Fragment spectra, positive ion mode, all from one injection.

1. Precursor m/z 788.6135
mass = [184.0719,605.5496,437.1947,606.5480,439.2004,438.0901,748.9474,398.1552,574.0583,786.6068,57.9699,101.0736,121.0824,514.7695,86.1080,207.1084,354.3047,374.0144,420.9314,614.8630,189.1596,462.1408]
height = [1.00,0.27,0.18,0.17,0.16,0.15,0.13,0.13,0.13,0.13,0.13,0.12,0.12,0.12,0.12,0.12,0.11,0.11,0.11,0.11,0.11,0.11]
assignment = ["","C39H73O4+","","C38H72NO4+","","","","","","","","","","","","","","","","","",""]
ID: Fragments are those of a phosphatidylcholine. Mass fits PC 36:1, C44H86NO8P, as [M+H]+. RT = 5.8 min

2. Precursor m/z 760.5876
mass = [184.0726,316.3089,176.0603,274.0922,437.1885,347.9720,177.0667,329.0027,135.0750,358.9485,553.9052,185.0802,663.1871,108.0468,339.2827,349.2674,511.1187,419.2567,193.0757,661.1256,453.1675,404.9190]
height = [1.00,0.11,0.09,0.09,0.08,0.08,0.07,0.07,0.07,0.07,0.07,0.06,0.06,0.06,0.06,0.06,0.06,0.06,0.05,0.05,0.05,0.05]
assignment = ["","","","","","","C7H14O3P+","","","","","C9H13O4+","","","","","","C21H40O6P+","","","",""]
ID: PC 34:1, C42H82NO8P, [M+H]+; phosphatidylcholine by its class-specific fragments. RT = 6.3 min

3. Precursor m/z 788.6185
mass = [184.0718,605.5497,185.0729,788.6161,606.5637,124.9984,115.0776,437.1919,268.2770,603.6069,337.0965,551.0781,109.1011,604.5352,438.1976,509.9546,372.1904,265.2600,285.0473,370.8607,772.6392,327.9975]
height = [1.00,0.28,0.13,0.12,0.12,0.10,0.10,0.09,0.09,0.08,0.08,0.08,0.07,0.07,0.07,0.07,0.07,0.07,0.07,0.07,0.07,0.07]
assignment = ["","C39H73O4+","","C44H87NO8P+ precursor","C42H72NO+","","","","","C41H79O2+","","","C8H13+","","","","","","","","",""]
ID: PC 36:1, C44H86NO8P, [M+H]+; phosphatidylcholine by its class-specific fragments. RT = 6.4 min

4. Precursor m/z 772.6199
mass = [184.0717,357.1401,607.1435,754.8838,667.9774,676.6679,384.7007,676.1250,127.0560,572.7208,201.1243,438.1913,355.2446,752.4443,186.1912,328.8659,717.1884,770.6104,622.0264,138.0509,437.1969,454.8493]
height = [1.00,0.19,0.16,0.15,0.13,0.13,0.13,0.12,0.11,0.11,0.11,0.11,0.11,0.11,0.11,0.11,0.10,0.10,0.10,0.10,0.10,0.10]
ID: Lipid: PC O-36:2 (C44H86NO7P, [M+H]+). RT = 6.5 min

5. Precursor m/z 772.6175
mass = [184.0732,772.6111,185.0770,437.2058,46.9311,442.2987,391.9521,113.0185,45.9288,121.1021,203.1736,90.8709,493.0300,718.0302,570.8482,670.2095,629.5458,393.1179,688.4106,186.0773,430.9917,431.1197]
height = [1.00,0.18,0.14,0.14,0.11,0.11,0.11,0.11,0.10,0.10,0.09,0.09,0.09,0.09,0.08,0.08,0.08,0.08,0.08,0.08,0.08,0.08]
assignment = ["","","","","","","","","","C9H13+","","","","","","","","","","","",""]
ID: [M+H]+ of PC O-36:2, C44H86NO7P (rule-based lipid annotation). RT = 6.6 min

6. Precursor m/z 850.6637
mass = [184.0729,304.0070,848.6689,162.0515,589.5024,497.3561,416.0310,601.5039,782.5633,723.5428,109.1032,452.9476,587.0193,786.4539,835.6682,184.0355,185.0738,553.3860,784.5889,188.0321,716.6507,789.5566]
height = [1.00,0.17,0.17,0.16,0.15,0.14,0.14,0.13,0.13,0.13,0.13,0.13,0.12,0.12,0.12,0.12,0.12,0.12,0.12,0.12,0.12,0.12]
assignment = ["","","","","","","","","","","","","","","","","","C31H56NO5P+•","","C3H11NO6P+","",""]
ID: [M+H]+ of PC O-42:5, C50H92NO7P (rule-based lipid annotation). RT = 8.0 min

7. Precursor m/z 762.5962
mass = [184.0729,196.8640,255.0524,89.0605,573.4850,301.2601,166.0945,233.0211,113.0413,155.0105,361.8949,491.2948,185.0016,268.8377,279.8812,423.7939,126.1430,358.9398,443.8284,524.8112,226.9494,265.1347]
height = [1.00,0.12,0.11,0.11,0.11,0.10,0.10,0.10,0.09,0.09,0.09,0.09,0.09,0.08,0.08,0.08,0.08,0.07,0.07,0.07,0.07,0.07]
assignment = ["","","","","","","","C8H10O6P+","","C3H8O5P+","","","","","","","","","","","",""]
ID: Fragments are those of a phosphatidylcholine. Mass fits PC 34:0, C42H84NO8P, as [M+H]+. RT = 11.1 min

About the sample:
Organism or sample type: Homo sapiens
MS platform: maXis
Sample metadata: method: C18 reversed-phase, positive ESI, maXis qTOF; material: mouth rinse
Data set: Cross Sectional CF Sputum Samples
Repository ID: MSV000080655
